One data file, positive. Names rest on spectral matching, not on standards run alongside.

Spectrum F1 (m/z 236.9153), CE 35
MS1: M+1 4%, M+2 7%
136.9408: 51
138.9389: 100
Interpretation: Ion formula C3H4NaO5P2S+; adduct and structure open. It comes off at 7.0 min.

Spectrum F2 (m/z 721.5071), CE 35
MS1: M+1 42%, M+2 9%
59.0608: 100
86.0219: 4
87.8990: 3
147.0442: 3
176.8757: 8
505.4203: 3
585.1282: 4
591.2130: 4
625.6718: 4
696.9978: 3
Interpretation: Ion formula C44H70N2O4P+; adduct and structure open. This ion alone may not settle the call. It comes off at 20.0 min.
Fragment ions: 59.0608: C2H7N2+

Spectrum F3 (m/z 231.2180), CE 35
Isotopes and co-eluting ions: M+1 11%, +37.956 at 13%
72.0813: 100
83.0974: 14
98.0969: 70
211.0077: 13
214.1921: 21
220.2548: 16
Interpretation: C11H27N4O+; most likely C11H26N4O as [M+H]+. No structure assigned. It comes off at 14.6 min.
Fragment ions: 72.0813: C4H10N+ | 98.0969: C6H12N+ | 214.1921: C11H24N3O+ loss of NH3

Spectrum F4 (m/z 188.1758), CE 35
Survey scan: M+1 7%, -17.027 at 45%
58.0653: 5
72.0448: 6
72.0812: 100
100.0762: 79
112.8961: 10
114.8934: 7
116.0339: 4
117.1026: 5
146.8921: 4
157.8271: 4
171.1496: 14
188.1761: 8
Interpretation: Tentative: N1-Acetylspermidine (C9H21N3O, [M+H]+), CC(=O)NCCCNCCCCN, or a close isomer. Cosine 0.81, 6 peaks. It comes off at 9.8 min.
Fragment ions: 58.0653: C3H8N+ | 72.0448: C3H6NO+ | 72.0812: C4H10N+ | 100.0762: C5H10NO+ loss of C4H12N2 | 117.1026: C5H13N2O+ loss of C4H9N | 171.1496: C9H19N2O+ loss of NH3 | 188.1761: C9H22N3O+ (precursor)

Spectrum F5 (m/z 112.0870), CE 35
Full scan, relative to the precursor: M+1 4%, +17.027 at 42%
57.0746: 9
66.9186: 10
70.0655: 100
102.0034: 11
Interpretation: Ion formula C5H10N3+; adduct and structure open. It comes off at 8.6 min.
Fragment ions: 70.0655: C4H8N+ loss of CH2N2

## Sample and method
Source: Vibrio cholerae
Mass spectrometer: Thermo Fusion Orbitrap
Study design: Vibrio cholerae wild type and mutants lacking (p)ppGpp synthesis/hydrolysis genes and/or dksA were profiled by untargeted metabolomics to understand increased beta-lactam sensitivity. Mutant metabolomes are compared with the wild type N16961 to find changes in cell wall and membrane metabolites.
Method: hilic pos
Strain: N16961 background
Material: bacterial cells
This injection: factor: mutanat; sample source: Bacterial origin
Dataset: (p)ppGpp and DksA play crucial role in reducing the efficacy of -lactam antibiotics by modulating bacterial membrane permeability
